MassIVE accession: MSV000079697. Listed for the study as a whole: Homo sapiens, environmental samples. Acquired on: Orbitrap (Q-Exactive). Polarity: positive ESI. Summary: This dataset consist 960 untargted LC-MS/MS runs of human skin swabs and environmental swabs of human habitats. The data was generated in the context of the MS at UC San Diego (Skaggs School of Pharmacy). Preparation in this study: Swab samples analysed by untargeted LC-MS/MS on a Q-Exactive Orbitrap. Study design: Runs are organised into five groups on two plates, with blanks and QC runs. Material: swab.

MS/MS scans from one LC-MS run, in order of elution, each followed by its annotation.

{"id": "F1", "rtSec": 457, "precursorCharge": "1+", "precursor": 167.0927, "mz": [109.076, 124.087, 125.082, 126.086, 150.102, 167.092], "abundance": [7, 13, 100, 6, 7, 14], "label": ["C6H9N2+ (loss of CH2N2O)", "C6H10N3+ (loss of HNCO)", "C5H9N4+ (loss of C2H2O)", "", "", "C7H11N4O+ precursor"]}
Result: Likely formula C7H10N4O ([M+H]+, ion C7H11N4O+). Class: Organonitrogen compounds.
Structure candidates for C7H10N4O [M+H]+, most likely first: CC(=O)Nc1nc(C)nc(C)n1 (in silico) 6%; CC(=O)Nc1nnc(C)c(C)n1 (in silico) 5%; N-[6-(methylamino)pyrimidin-4-yl]acetamide, CNc1cc(NC(C)=O)ncn1 4%; other 85%

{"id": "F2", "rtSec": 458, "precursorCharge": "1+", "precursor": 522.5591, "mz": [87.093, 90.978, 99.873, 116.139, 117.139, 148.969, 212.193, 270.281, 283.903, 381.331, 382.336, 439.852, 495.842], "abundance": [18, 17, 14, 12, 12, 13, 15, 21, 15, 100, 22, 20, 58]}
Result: Unknown.

{"id": "F3", "rtSec": 459, "precursorCharge": "1+", "precursor": 190.1087, "mz": [80.050, 107.061, 108.056, 109.076, 110.071, 111.080, 122.071, 124.087, 134.071, 148.087, 149.082, 150.089, 150.102, 151.097, 163.097, 173.082, 175.098, 190.109], "abundance": [12, 18, 13, 10, 18, 9, 11, 16, 6, 31, 100, 11, 10, 11, 11, 10, 8, 32], "label": ["C5H6N+", "C6H7N2+ (loss of C3H5N3)", "C5H6N3+ (loss of C4H6N2)", "C6H9N2+ (loss of C3H3N3)", "C5H8N3+ (loss of C4H4N2)", "", "C6H8N3+ (loss of C3H4N2)", "C6H10N3+ (loss of C3H2N2)", "C7H8N3+ (loss of C2H4N2)", "C8H10N3+ (loss of CH2N2)", "C7H9N4+ (loss of C2H3N)", "", "C8H12N3+ (loss of CN2)", "C7H11N4+ (loss of C2HN)", "C8H11N4+ (loss of HCN)", "C9H9N4+ (loss of NH3)", "", "C9H12N5+ precursor"]}
Result: The ion is C9H12N5+.

{"id": "F4", "rtSec": 460, "precursorCharge": "1+", "precursor": 151.0978, "mz": [82.066, 83.061, 84.056, 85.077, 95.061, 97.076, 107.061, 109.076, 110.072, 111.079, 111.091, 112.088, 122.071, 124.087, 134.071, 135.092, 136.087, 151.098], "abundance": [5, 12, 7, 6, 11, 10, 5, 25, 67, 100, 23, 31, 7, 21, 14, 8, 14, 90], "label": ["C5H8N+ (loss of C2H3N3)", "C4H7N2+ (loss of C3H4N2)", "C3H6N3+ (loss of C4H5N)", "C4H9N2+ (loss of C3H2N2)", "C5H7N2+ (loss of C2H4N2)", "C5H9N2+ (loss of C2H2N2)", "C6H7N2+ (loss of CH4N2)", "C6H9N2+ (loss of CH2N2)", "C5H8N3+ (loss of C2H3N)", "", "C6H11N2+ (loss of CN2)", "C5H10N3+ (loss of C2HN)", "C6H8N3+ (loss of CH3N)", "C6H10N3+ (loss of HCN)", "C7H8N3+ (loss of NH3)", "", "", "C7H11N4+ precursor"]}
Result: The ion is C7H11N4+.

{"id": "F5", "rtSec": 461, "precursorCharge": "1+", "precursor": 163.0978, "mz": [81.045, 82.053, 83.061, 95.061, 97.076, 105.034, 107.061, 121.064, 121.076, 122.071, 123.067, 123.079, 123.092, 124.087, 136.087, 140.082, 148.087, 163.098], "abundance": [38, 30, 17, 17, 13, 17, 7, 8, 9, 95, 7, 36, 6, 14, 40, 11, 11, 100], "label": ["C4H5N2+ (loss of C4H6N2)", "", "C4H7N2+ (loss of C4H4N2)", "C5H7N2+ (loss of C3H4N2)", "C5H9N2+ (loss of C3H2N2)", "", "C6H7N2+ (loss of C2H4N2)", "", "C7H9N2+ (loss of CH2N2)", "C6H8N3+ (loss of C2H3N)", "", "", "", "C6H10N3+ (loss of C2HN)", "C7H10N3+ (loss of HCN)", "", "", "C8H11N4+ precursor"]}
Result: The ion is C8H11N4+.

{"id": "F6", "rtSec": 462, "precursorCharge": "1+", "precursor": 202.1087, "mz": [79.030, 93.045, 95.061, 120.056, 121.064, 122.072, 134.071, 135.067, 136.087, 161.082, 162.087, 163.098, 175.098, 179.093, 202.109], "abundance": [4, 8, 4, 17, 6, 6, 7, 5, 5, 100, 9, 5, 4, 12, 29], "label": ["C4H3N2+", "C5H5N2+", "C5H7N2+", "C6H6N3+ (loss of C4H6N2)", "", "C6H8N3+ (loss of C4H4N2)", "C7H8N3+ (loss of C3H4N2)", "", "C7H10N3+ (loss of C3H2N2)", "C8H9N4+ (loss of C2H3N)", "", "C8H11N4+ (loss of C2HN)", "C9H11N4+ (loss of HCN)", "", "C10H12N5+ precursor"]}
Result: The ion is C10H12N5+.

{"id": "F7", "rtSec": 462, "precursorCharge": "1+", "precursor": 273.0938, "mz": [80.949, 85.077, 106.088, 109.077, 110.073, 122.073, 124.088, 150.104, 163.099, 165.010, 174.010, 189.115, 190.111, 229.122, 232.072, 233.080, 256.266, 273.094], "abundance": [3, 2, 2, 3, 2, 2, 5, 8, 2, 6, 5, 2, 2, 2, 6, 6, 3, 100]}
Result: Unknown.

{"id": "F8", "rtSec": 463, "precursorCharge": "1+", "precursor": 167.0925, "mz": [109.076, 111.092, 124.087, 125.082, 126.086, 150.102, 167.092], "abundance": [7, 5, 20, 100, 6, 8, 14], "label": ["C6H9N2+ (loss of CH2N2O)", "C6H11N2+ (loss of CN2O)", "C6H10N3+ (loss of HNCO)", "C5H9N4+ (loss of C2H2O)", "", "", "C7H11N4O+ precursor"]}
Result: Likely formula C7H10N4O ([M+H]+, ion C7H11N4O+).
Structure candidates for C7H10N4O [M+H]+, most likely first: CC(=O)Nc1nc(C)nc(C)n1 (in silico) 6%; CC(=O)Nc1nnc(C)c(C)n1 (in silico) 5%; N-[6-(methylamino)pyrimidin-4-yl]acetamide, CNc1cc(NC(C)=O)ncn1 4%; other 85%

{"id": "F9", "rtSec": 466, "precursorCharge": "1+", "precursor": 230.1400, "mz": [107.061, 124.087, 148.087, 149.071, 149.091, 172.087, 184.889, 189.113, 190.098, 190.116, 213.113, 230.140], "abundance": [6, 2, 25, 12, 2, 3, 3, 19, 10, 2, 5, 100], "label": ["C6H7N2+", "C6H10N3+", "C8H10N3+ (loss of C4H6N2)", "", "", "C10H10N3+ (loss of C2H6N2)", "", "C10H13N4+ (loss of C2H3N)", "", "", "C12H13N4+ (loss of NH3)", "C12H16N5+ precursor"]}
Result: The ion is C12H16N5+.

{"id": "F10", "rtSec": 516, "precursorCharge": "1+", "precursor": 194.1174, "mz": [89.060, 107.049, 109.959, 135.044, 136.047, 141.970, 142.978, 170.973, 172.953, 172.977, 188.925, 194.117], "abundance": [4, 3, 2, 46, 5, 4, 3, 8, 3, 2, 3, 100], "label": ["", "C7H7O+ (loss of C4H9NO)", "", "C8H7O2+ (loss of C3H9N)", "", "", "", "", "", "", "", "C11H16NO2+ precursor"]}
Result: The ion is C11H16NO2+.

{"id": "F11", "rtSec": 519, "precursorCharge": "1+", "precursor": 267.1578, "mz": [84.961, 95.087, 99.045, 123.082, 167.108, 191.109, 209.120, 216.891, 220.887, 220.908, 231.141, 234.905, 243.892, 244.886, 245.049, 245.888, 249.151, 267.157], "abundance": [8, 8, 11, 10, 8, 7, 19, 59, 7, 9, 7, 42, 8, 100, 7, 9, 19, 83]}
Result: Unknown.

{"id": "F12", "rtSec": 520, "precursorCharge": "1+", "precursor": 178.1225, "mz": [91.055, 98.985, 119.049, 120.054, 132.971, 147.044, 155.975, 161.060, 172.952, 174.985, 178.122], "abundance": [16, 3, 47, 5, 2, 7, 6, 4, 6, 3, 100], "label": ["C7H7+ (loss of C4H9NO)", "", "C8H7O+ (loss of C3H9N)", "", "", "", "", "", "", "", "C11H16NO+ precursor"]}
Result: The ion is C11H16NO+.
